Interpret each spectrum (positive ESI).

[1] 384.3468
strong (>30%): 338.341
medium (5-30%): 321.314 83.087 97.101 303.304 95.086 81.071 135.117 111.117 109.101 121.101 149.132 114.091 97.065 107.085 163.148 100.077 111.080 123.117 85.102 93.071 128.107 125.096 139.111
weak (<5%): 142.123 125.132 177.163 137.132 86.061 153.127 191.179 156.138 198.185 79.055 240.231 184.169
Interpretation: Ion C23H46NO3+, likely [M+H]+ of C23H45NO3; structure open. Estimated probability 0.98. tR 11.4 min.
Ranked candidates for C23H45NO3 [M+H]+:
23-amino-23-oxotricosanoic acid, NC(=O)CCCCCCCCCCCCCCCCCCCCCC(=O)O: 0.14
something else: 0.86
Peaks:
338.341 = C22H44NO+ (CH2O2 lost)
321.314 = C22H41O+ (CH5NO2 lost)
303.304 = C22H39+ (CH7NO3 lost)
163.148 = C12H19+
149.132 = C11H17+
142.123 = C8H16NO+
139.111 = C9H15O+
135.117 = C10H15+
128.107 = C7H14NO+
125.132 = C9H17+
125.096 = C8H13O+
123.117 = C9H15+
114.091 = C6H12NO+
111.117 = C8H15+
111.080 = C7H11O+
109.101 = C8H13+
107.085 = C8H11+
97.101 = C7H13+
97.065 = C6H9O+

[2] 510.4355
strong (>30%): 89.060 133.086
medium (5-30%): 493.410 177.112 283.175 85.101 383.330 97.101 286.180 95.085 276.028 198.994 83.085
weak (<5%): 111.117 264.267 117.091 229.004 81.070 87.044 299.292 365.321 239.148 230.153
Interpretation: Ion C27H60NO7+, likely [M+NH4]+ of C27H56O7; structure open. Estimated probability 0.96. tR 11.6 min.
Ranked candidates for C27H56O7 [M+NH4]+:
CCCCCCCCCCCCCCCOCCOCCOCCOCCOCCOCCO: 0.50
something else: 0.50
Peaks:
493.410 = C27H57O7+ (NH3 lost)
283.175 = C12H27O7+
111.117 = C8H15+
97.101 = C7H13+
95.085 = C7H11+
85.101 = C6H13+
83.085 = C6H11+

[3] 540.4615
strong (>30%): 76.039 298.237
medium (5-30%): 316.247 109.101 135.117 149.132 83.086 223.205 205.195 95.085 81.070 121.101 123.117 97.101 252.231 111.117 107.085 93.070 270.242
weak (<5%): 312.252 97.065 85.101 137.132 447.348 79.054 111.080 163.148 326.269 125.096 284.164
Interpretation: The ion is C32H62NO5+. Estimated probability 1.00. tR 11.6 min.
Peaks:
316.247 = C17H34NO4+
312.252 = C18H34NO3+
298.237 = C17H32NO3+
270.242 = C16H32NO2+
252.231 = C16H30NO+
223.205 = C15H27O+
205.195 = C15H25+
149.132 = C11H17+
135.117 = C10H15+
123.117 = C9H15+
111.117 = C8H15+
109.101 = C8H13+
107.085 = C8H11+
97.101 = C7H13+
97.065 = C6H9O+
95.085 = C7H11+
93.070 = C7H9+
83.086 = C6H11+
81.070 = C6H9+
76.039 = C2H6NO2+

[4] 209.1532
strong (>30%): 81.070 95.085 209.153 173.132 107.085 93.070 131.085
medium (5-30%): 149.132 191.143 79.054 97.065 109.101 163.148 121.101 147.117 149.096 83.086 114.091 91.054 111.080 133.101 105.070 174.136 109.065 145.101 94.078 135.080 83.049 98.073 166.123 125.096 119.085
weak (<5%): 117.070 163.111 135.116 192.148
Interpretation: The ion is C13H21O2+. Estimated probability 1.00. tR 11.4 min.
Peaks:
209.153 = precursor
191.143 = C13H19O+ (H2O lost)
173.132 = C13H17+ (2 H2O lost)
163.148 = C12H19+ (CH2O2 lost)
163.111 = C11H15O+ (C2H6O lost)
149.132 = C11H17+ (C2H4O2 lost)
149.096 = C10H13O+ (C3H8O lost)
147.117 = C11H15+ (C2H6O2 lost)
135.116 = C10H15+ (C3H6O2 lost)
135.080 = C9H11O+ (C4H10O lost)
131.085 = C10H11+ (C3H10O2 lost)
125.096 = C8H13O+ (C5H8O lost)
119.085 = C9H11+ (C4H10O2 lost)
111.080 = C7H11O+ (C6H10O lost)
109.101 = C8H13+
109.065 = C7H9O+
107.085 = C8H11+
105.070 = C8H9+
97.065 = C6H9O+
95.085 = C7H11+
93.070 = C7H9+
91.054 = C7H7+
83.086 = C6H11+
83.049 = C5H7O+
81.070 = C6H9+
79.054 = C6H7+

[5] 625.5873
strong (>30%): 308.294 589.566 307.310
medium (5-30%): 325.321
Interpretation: The ion is C38H77N2O4+. Estimated probability 0.97. tR 12.1 min.
Peaks:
589.566 = C38H73N2O2+ (2 H2O lost)
325.321 = C20H41N2O+
308.294 = C20H38NO+
307.310 = C20H39N2+

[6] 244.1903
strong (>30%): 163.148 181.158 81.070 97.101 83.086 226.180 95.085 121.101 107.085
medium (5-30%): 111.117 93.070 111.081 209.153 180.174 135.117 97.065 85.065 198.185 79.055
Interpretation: The ion is C13H26NO3+. Class: Fatty Acyls. Estimated probability 1.00. tR 11.4 min.
Peaks:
226.180 = C13H24NO2+ (H2O lost)
209.153 = C13H21O2+ (H2O + NH3 lost)
198.185 = C12H24NO+ (CH2O2 lost)
181.158 = C12H21O+ (CH5NO2 lost)
180.174 = C12H22N+ (CH2O2 + H2O lost)
163.148 = C12H19+ (CH7NO3 lost)
135.117 = C10H15+
111.117 = C8H15+
111.081 = C7H11O+
107.085 = C8H11+
97.101 = C7H13+
97.065 = C6H9O+
95.085 = C7H11+
93.070 = C7H9+
85.065 = C5H9O+
83.086 = C6H11+
81.070 = C6H9+
79.055 = C6H7+

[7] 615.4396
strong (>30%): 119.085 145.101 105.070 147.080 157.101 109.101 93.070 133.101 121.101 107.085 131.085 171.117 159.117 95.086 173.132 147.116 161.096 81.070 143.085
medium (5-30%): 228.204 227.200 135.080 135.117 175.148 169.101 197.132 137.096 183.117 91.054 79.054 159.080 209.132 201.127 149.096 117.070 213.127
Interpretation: The ion is C41H59O4+. Estimated probability 0.93. tR 11.8 min.
Peaks:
227.200 = C14H27O2+
213.127 = C15H17O+
209.132 = C16H17+
201.127 = C14H17O+
197.132 = C15H17+
183.117 = C14H15+
175.148 = C13H19+
173.132 = C13H17+
171.117 = C13H15+
169.101 = C13H13+
161.096 = C11H13O+
159.117 = C12H15+
159.080 = C11H11O+
157.101 = C12H13+
149.096 = C10H13O+
147.116 = C11H15+
147.080 = C10H11O+
143.085 = C11H11+
137.096 = C9H13O+
135.117 = C10H15+
135.080 = C9H11O+
131.085 = C10H11+
119.085 = C9H11+
117.070 = C9H9+
109.101 = C8H13+
107.085 = C8H11+
105.070 = C8H9+
95.086 = C7H11+
93.070 = C7H9+
91.054 = C7H7+
81.070 = C6H9+
79.054 = C6H7+

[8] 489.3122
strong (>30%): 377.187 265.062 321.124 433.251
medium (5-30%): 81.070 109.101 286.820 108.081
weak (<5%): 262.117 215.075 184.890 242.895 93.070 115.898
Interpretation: Ion C29H46O4P+, likely [M+H]+ of C29H45O4P; structure open. Estimated probability 0.93. tR 11.9 min.
Ranked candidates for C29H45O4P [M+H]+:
bis(2,4-ditert-butylphenyl) methyl phosphate, COP(=O)(Oc1ccc(C(C)(C)C)cc1C(C)(C)C)Oc1ccc(C(C)(C)C)cc1C(C)(C)C: 0.30
Cc1cc(C(C)(C)C)c(OP(=O)(O)Oc2ccc(C(C)(C)C)cc2C(C)(C)C)c(C(C)(C)C)c1 (in silico): 0.08
something else: 0.62
Peaks:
377.187 = C21H30O4P+
321.124 = C17H22O4P+
265.062 = C13H14O4P+
109.101 = C8H13+
93.070 = C7H9+
81.070 = C6H9+

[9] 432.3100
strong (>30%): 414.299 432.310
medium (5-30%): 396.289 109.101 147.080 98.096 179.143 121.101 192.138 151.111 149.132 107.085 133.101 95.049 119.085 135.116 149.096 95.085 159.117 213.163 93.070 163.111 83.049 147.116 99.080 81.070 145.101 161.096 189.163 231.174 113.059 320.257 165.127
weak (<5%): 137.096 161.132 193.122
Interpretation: The ion is C26H42NO4+. Estimated probability 1.00. tR 11.2 min.
Peaks:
432.310 = precursor
414.299 = C26H40NO3+ (H2O lost)
396.289 = C26H38NO2+ (2 H2O lost)
320.257 = C20H34NO2+
231.174 = C16H23O+
213.163 = C16H21+
193.122 = C12H17O2+
192.138 = C12H18NO+
189.163 = C14H21+
179.143 = C12H19O+
165.127 = C11H17O+
163.111 = C11H15O+
161.132 = C12H17+
161.096 = C11H13O+
159.117 = C12H15+
151.111 = C10H15O+
149.132 = C11H17+
149.096 = C10H13O+
147.116 = C11H15+
147.080 = C10H11O+
137.096 = C9H13O+
135.116 = C10H15+
119.085 = C9H11+
113.059 = C6H9O2+
109.101 = C8H13+
107.085 = C8H11+
99.080 = C6H11O+
98.096 = C6H12N+
95.085 = C7H11+
95.049 = C6H7O+
93.070 = C7H9+
83.049 = C5H7O+
81.070 = C6H9+

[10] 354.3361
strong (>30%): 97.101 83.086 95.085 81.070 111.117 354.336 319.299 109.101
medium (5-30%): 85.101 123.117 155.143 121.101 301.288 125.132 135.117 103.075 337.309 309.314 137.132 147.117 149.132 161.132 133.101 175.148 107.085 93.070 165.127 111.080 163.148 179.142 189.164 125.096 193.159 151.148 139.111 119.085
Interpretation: The ion is C22H44NO2+. Estimated probability 0.96. tR 11.2 min.
Peaks:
354.336 = precursor
337.309 = C22H41O2+ (NH3 lost)
319.299 = C22H39O+ (H2O + NH3 lost)
309.314 = C21H41O+ (CH3NO lost)
301.288 = C22H37+ (2 H2O + NH3 lost)
193.159 = C13H21O+
189.164 = C14H21+
179.142 = C12H19O+
175.148 = C13H19+
165.127 = C11H17O+
163.148 = C12H19+
161.132 = C12H17+
155.143 = C10H19O+
151.148 = C11H19+
149.132 = C11H17+
147.117 = C11H15+
139.111 = C9H15O+
137.132 = C10H17+
135.117 = C10H15+
125.132 = C9H17+
125.096 = C8H13O+
123.117 = C9H15+
119.085 = C9H11+
111.117 = C8H15+
111.080 = C7H11O+
109.101 = C8H13+
107.085 = C8H11+
103.075 = C5H11O2+
97.101 = C7H13+
95.085 = C7H11+
93.070 = C7H9+
85.101 = C6H13+
83.086 = C6H11+
81.070 = C6H9+

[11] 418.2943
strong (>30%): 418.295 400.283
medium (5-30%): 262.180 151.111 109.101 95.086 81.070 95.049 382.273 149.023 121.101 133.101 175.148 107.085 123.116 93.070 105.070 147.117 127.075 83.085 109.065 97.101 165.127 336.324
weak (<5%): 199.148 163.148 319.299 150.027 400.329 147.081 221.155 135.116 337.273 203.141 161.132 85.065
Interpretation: The ion is C25H40NO4+. Estimated probability 1.00. tR 11.2 min.
Peaks:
418.295 = precursor
400.283 = C25H38NO3+ (H2O lost)
382.273 = C25H36NO2+ (2 H2O lost)
337.273 = C21H37O3+ (C4H3NO lost)
319.299 = C22H39O+ (C3HNO3 lost)
262.180 = C16H24NO2+
199.148 = C15H19+
175.148 = C13H19+
165.127 = C11H17O+
163.148 = C12H19+
161.132 = C12H17+
151.111 = C10H15O+
149.023 = C8H5O3+
147.117 = C11H15+
147.081 = C10H11O+
135.116 = C10H15+
127.075 = C7H11O2+
123.116 = C9H15+
109.101 = C8H13+
109.065 = C7H9O+
107.085 = C8H11+
105.070 = C8H9+
97.101 = C7H13+
95.086 = C7H11+
95.049 = C6H7O+
93.070 = C7H9+
85.065 = C5H9O+
83.085 = C6H11+
81.070 = C6H9+

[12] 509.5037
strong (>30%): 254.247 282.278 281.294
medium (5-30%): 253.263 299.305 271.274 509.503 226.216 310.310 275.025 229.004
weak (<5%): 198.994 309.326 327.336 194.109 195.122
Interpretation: Ion C32H65N2O2+, likely [M+H]+ of C32H64N2O2; structure open. Estimated probability 0.93. tR 11.7 min.
Ranked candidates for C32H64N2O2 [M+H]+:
N-[2-(tetradecanoylamino)ethyl]hexadecanamide, CCCCCCCCCCCCCCCC(=O)NCCNC(=O)CCCCCCCCCCCCC: 0.50
something else: 0.50
Peaks:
509.503 = precursor
310.310 = C20H40NO+
299.305 = C18H39N2O+
282.278 = C18H36NO+
281.294 = C18H37N2+
271.274 = C16H35N2O+
254.247 = C16H32NO+
253.263 = C16H33N2+
226.216 = C14H28NO+

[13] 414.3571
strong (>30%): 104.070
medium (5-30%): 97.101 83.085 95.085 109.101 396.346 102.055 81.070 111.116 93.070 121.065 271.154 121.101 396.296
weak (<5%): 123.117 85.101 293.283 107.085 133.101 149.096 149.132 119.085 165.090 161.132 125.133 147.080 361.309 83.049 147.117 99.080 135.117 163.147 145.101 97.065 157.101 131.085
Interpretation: The ion is C24H48NO4+. Estimated probability 1.00. tR 11.2 min.
Peaks:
396.346 = C24H46NO3+ (H2O lost)
293.283 = C20H37O+
149.096 = C10H13O+
123.117 = C9H15+
121.065 = C8H9O+
111.116 = C8H15+
109.101 = C8H13+
107.085 = C8H11+
104.070 = C4H10NO2+
102.055 = C4H8NO2+
97.101 = C7H13+
95.085 = C7H11+
93.070 = C7H9+
85.101 = C6H13+
83.085 = C6H11+
81.070 = C6H9+

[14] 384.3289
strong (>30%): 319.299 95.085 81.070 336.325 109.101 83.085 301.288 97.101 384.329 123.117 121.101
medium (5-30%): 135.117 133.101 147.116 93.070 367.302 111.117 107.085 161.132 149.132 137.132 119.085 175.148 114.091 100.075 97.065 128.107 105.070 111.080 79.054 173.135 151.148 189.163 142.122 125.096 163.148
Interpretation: Ion C23H46NOS+, likely [M+H]+ of C23H45NOS; structure open. Estimated probability 0.85. tR 11.9 min.
Peaks:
384.329 = precursor
367.302 = C23H43OS+ (NH3 lost)
336.325 = C22H42NO+ (CH4S lost)
319.299 = C22H39O+ (CH7NS lost)
301.288 = C22H37+ (CH9NOS lost)
189.163 = C14H21+
175.148 = C13H19+
173.135 = C10H21S+
163.148 = C12H19+
161.132 = C12H17+
151.148 = C11H19+
149.132 = C11H17+
147.116 = C11H15+
142.122 = C8H16NO+
137.132 = C10H17+
135.117 = C10H15+
128.107 = C7H14NO+
125.096 = C8H13O+
123.117 = C9H15+
119.085 = C9H11+
114.091 = C6H12NO+
111.117 = C8H15+
111.080 = C7H11O+
109.101 = C8H13+
107.085 = C8H11+
105.070 = C8H9+
100.075 = C5H10NO+
97.101 = C7H13+
97.065 = C6H9O+
95.085 = C7H11+
93.070 = C7H9+
83.085 = C6H11+
81.070 = C6H9+
79.054 = C6H7+

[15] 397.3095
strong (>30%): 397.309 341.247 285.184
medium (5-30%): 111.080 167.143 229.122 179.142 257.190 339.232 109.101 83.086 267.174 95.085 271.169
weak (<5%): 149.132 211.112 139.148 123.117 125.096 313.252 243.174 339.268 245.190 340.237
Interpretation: Best ion formula, uncertain: C27H41O2+. Estimated probability 0.85. tR 11.8 min.
Peaks:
397.309 = precursor
341.247 = C23H33O2+ (C4H8 lost)
285.184 = C19H25O2+
271.169 = C18H23O2+
267.174 = C19H23O+
257.190 = C18H25O+
229.122 = C15H17O2+
211.112 = C15H15O+
179.142 = C12H19O+
167.143 = C11H19O+
149.132 = C11H17+
139.148 = C10H19+
111.080 = C7H11O+
109.101 = C8H13+
95.085 = C7H11+
83.086 = C6H11+

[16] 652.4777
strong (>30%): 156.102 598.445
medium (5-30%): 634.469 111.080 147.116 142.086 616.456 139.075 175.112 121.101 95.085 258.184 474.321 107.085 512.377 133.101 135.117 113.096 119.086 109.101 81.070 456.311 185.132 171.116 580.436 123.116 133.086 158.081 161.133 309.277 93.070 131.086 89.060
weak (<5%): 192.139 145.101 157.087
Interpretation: The ion is C37H66NO8+. Estimated probability 0.97. tR 11.5 min.
Peaks:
616.456 = C37H62NO6+ (2 H2O lost)
598.445 = C37H60NO5+ (3 H2O lost)
580.436 = C37H58NO4+ (H8O4 lost)
258.184 = C17H24NO+
192.139 = C12H18NO+
185.132 = C14H17+
175.112 = C12H15O+
171.116 = C13H15+
161.133 = C12H17+
158.081 = C7H12NO3+
156.102 = C8H14NO2+
147.116 = C11H15+
142.086 = C7H12NO2+
139.075 = C8H11O2+
135.117 = C10H15+
131.086 = C10H11+
123.116 = C9H15+
119.086 = C9H11+
113.096 = C7H13O+
111.080 = C7H11O+
109.101 = C8H13+
107.085 = C8H11+
95.085 = C7H11+
93.070 = C7H9+
81.070 = C6H9+

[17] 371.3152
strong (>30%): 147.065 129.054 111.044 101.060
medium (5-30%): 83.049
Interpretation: C22H42O4, seen as [M+H]+. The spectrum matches Di(2-ethylhexyl) adipate, CCCCC(CC)COC(=O)CCCCC(=O)OCC(CC)CCCC (MSI level 2). tR 11.8 min.
Peaks:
147.065 = C6H11O4+
129.054 = C6H9O3+
111.044 = C6H7O2+
101.060 = C5H9O2+
83.049 = C5H7O+

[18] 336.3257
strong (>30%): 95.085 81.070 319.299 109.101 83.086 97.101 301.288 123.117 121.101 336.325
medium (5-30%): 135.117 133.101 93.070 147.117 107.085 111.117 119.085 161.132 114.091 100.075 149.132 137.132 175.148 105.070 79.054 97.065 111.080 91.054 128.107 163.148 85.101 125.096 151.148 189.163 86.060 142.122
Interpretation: Ion C22H42NO+, likely [M+H]+ of C22H41NO; structure open. Estimated probability 0.95. tR 11.7 min.
Peaks:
336.325 = precursor
319.299 = C22H39O+ (NH3 lost)
301.288 = C22H37+ (H2O + NH3 lost)
175.148 = C13H19+
163.148 = C12H19+
161.132 = C12H17+
151.148 = C11H19+
149.132 = C11H17+
147.117 = C11H15+
142.122 = C8H16NO+
137.132 = C10H17+
135.117 = C10H15+
128.107 = C7H14NO+
125.096 = C8H13O+
123.117 = C9H15+
119.085 = C9H11+
114.091 = C6H12NO+
111.117 = C8H15+
111.080 = C7H11O+
109.101 = C8H13+
107.085 = C8H11+
105.070 = C8H9+
100.075 = C5H10NO+
97.101 = C7H13+
97.065 = C6H9O+
95.085 = C7H11+
93.070 = C7H9+
91.054 = C7H7+
86.060 = C4H8NO+
85.101 = C6H13+
83.086 = C6H11+
81.070 = C6H9+
79.054 = C6H7+
